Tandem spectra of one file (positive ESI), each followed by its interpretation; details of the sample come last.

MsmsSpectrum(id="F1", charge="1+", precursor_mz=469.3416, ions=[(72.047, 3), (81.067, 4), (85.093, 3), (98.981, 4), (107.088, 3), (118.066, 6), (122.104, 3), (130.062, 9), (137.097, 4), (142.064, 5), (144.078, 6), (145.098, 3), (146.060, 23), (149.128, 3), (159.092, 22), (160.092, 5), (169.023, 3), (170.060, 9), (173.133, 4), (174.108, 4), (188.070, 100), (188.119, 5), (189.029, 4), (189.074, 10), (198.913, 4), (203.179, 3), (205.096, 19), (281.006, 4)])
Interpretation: Likely formula C29H44N2O3 ([M+H]+, ion C29H45N2O3+). Likely class: Carboxylic acids and derivatives. Elutes at 5.8 min.
Fragment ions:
- 205.096 C11H13N2O2+
- 188.070 C11H10NO2+
- 170.060 C11H8NO+
- 159.092 C10H11N2+
- 142.064 C10H8N+

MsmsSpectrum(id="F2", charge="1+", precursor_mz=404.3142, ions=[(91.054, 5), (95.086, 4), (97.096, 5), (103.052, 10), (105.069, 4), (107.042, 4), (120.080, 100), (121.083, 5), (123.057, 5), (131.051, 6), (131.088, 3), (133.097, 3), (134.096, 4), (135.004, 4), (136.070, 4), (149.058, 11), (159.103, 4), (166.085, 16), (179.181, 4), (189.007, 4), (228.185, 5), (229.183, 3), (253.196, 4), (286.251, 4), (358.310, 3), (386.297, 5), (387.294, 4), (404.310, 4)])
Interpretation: Formula C25H41NO3, ion [M+H]+. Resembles Phe-C16:0 (CCCCCCCCCCCCCCCC(=O)NC(Cc1ccccc1)C(=O)O) but not peak for peak; possibly an isomer. Could also be FA 16:0 amide of phenylalanine. Elutes at 5.9 min.
Fragment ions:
- 404.310 C25H42NO3+ precursor
- 166.085 C9H12NO2+
- 149.058 C9H9O2+
- 120.080 C8H10N+
- 95.086 C7H11+

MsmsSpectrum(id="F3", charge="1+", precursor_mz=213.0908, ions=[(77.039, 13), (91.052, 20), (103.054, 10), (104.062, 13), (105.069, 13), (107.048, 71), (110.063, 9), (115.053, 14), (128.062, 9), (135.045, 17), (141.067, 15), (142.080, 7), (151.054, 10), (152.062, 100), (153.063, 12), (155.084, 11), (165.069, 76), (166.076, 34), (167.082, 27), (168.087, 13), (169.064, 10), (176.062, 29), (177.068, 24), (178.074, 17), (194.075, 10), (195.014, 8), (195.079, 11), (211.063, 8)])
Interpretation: The ion is C14H13O2+. Elutes at 2.6 min.
Fragment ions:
- 195.079 C14H11O+ loss of H2O
- 176.062 C14H8+•
- 169.064 C12H9O+ loss of C2H4O
- 166.076 C13H10+•
- 165.069 C13H9+ loss of CH4O2
- 155.084 C12H11+ loss of C2H2O2
- 152.062 C12H8+•
- 151.054 C12H7+ loss of C2H6O2
- 115.053 C9H7+ loss of C5H6O2
- 107.048 C7H7O+
- 105.069 C8H9+
- 104.062 C8H8+•
- 103.054 C8H7+

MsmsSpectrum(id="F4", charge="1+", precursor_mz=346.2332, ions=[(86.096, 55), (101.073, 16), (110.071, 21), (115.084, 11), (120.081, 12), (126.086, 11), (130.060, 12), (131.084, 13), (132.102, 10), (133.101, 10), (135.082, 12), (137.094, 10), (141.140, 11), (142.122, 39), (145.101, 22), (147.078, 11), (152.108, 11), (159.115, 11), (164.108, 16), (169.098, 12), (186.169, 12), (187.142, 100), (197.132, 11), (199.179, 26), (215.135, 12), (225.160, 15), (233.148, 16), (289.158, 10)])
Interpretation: The ion is C16H32N3O5+. Elutes at 1.9 min.
Fragment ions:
- 233.148 C10H21N2O4+
- 199.179 C11H23N2O+
- 197.132 C15H17+
- 187.142 C9H19N2O2+
- 159.115 C12H15+
- 147.078 C8H9N3+•
- 145.101 C11H13+
- 142.122 C8H16NO+
- 137.094 C7H11N3+•
- 133.101 C10H13+
- 132.102 C6H14NO2+
- 131.084 C10H11+
- 130.060 C4H8N3O2+
- 110.071 C5H8N3+
- 86.096 C5H12N+
Structure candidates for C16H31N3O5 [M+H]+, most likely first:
- Thr-Ile-Ile, CCC(C)C(NC(=O)C(NC(=O)C(N)C(C)O)C(C)CC)C(=O)O 0.23
- Thr-Leu-Ile, CCC(C)C(NC(=O)C(CC(C)C)NC(=O)C(N)C(C)O)C(=O)O 0.16
- Thr-Ile-Leu, CCC(C)C(NC(=O)C(N)C(C)O)C(=O)NC(CC(C)C)C(=O)O 0.07
- Thr-Leu-Leu, CC(C)CC(NC(=O)C(CC(C)C)NC(=O)C(N)C(C)O)C(=O)O 0.03
- none of these 0.51

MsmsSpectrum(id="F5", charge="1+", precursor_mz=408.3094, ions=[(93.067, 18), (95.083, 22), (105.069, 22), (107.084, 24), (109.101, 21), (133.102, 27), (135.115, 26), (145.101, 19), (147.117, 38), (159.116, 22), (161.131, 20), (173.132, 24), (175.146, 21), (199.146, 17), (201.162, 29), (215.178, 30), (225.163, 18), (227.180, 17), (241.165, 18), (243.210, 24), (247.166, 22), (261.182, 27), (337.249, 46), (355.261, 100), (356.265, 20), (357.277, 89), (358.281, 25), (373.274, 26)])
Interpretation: The ion is C24H42NO4+. Elutes at 2.9 min.
Fragment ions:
- 355.261 C24H35O2+ loss of 2 H2O + NH3
- 337.249 C24H33O+ loss of H9NO3
- 261.182 C17H25O2+
- 243.210 C18H27+
- 215.178 C16H23+
- 201.162 C15H21+
- 199.146 C15H19+
- 175.146 C13H19+
- 173.132 C13H17+
- 161.131 C12H17+
- 159.116 C12H15+
- 147.117 C11H15+
- 145.101 C11H13+
- 109.101 C8H13+
- 105.069 C8H9+
Structure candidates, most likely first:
- CC(CCC(=O)O)C1CCC2C3C(O)CC4CC(ON)CCC4(C)C3CCC12C as [M+H]+ 0.08
- 7alpha-hydroxy-3-oxo-5beta-cholan-24-oate, CC(CCC(=O)O)C1CCC2C3C(O)CC4CC(=O)CCC4(C)C3CCC12C as [M+NH4]+ 0.05
- CC(CCC(=O)O)C1CCC2C3C(ON)CC4CC(O)CCC4(C)C3CCC12C as [M+H]+ 0.05
- none of these 0.82

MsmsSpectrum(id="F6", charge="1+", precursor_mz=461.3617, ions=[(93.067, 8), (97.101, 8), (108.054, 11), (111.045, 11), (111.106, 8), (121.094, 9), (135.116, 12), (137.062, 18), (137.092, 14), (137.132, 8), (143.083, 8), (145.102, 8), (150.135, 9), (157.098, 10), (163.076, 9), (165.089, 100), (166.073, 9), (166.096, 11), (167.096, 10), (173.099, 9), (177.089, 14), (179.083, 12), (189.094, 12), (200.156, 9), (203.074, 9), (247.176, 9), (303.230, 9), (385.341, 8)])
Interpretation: The ion is C29H49O4+. Likely class: Prenol lipids. Elutes at 6.4 min.
Fragment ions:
- 303.230 C20H31O2+
- 177.089 C11H13O2+
- 165.089 C10H13O2+
- 137.132 C10H17+
- 135.116 C10H15+
- 97.101 C7H13+
Structure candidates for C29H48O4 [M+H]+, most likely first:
- 13'-carboxy-alpha-tocopherol, Cc1c(C)c2c(c(C)c1O)CCC(C)(CCCC(C)CCCC(C)CCCC(C)C(=O)O)O2 0.34
- none of these 0.66

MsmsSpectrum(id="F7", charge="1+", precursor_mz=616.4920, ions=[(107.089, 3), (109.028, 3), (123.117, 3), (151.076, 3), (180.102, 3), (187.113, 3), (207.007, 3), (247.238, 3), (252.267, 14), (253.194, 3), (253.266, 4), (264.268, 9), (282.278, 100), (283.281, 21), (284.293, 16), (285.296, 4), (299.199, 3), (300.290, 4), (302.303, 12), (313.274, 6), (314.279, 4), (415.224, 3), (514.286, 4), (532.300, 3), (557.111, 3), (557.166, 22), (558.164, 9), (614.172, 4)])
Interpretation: The ion is C38H66NO5+. Elutes at 3.4 min.
Fragment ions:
- 313.274 C19H37O3+
- 302.303 C18H40NO2+
- 284.293 C18H38NO+
- 282.278 C18H36NO+
- 264.268 C18H34N+
- 252.267 C17H34N+
Structure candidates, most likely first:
- CCCCCCCCCCCCCC=CC(O)C(CO)NC(=O)CCCC=CCC1C(=O)CC(O)C1C=CC(O)CCCCC as [M+H-H2O]+ 0.05
- CCCCCCCCCCCCCC=CC(O)C(CO)NC(=O)CCCC=CCC1C=CC(=O)C1C=CC(O)CCCCC as [M+H]+ 0.04
- CCCCCCCCCCCCCC=CC(O)C(CO)NC(=O)CCCC=CCC1C(O)CC(=O)C1C=CC(O)CCCCC as [M+H-H2O]+ 0.03
- none of these 0.88

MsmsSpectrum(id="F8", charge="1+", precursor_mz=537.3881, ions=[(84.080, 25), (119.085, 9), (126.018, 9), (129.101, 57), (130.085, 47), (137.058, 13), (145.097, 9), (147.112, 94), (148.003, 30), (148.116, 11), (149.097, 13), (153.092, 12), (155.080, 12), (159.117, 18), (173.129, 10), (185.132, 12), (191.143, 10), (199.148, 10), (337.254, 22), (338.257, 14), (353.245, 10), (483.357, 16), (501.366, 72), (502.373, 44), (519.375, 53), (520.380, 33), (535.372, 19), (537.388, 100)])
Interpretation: Likely formula C30H52N2O6 ([M+H]+, ion C30H53N2O6+). Elutes at 2.2 min.
Fragment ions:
- 537.388 C30H53N2O6+ precursor
- 519.375 C30H51N2O5+ loss of H2O
- 502.373 C30H50N2O4+•
- 501.366 C30H49N2O4+ loss of 2 H2O
- 483.357 C30H47N2O3+ loss of 3 H2O
- 191.143 C13H19O+
- 185.132 C14H17+
- 147.112 C6H15N2O2+
- 145.097 C6H13N2O2+
- 137.058 C8H9O2+
- 130.085 C6H12NO2+
- 129.101 C6H13N2O+
- 126.018 C5H4NO3+
- 119.085 C9H11+
- 84.080 C5H10N+

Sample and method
Source: Mus musculus
Mass spectrometer: impact
Study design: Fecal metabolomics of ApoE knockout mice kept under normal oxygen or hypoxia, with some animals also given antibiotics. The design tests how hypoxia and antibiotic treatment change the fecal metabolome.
Material: feces
Genotype: ApoE knockout
Title: ApoE-Knockout Mice Hypoxia Antibiotics
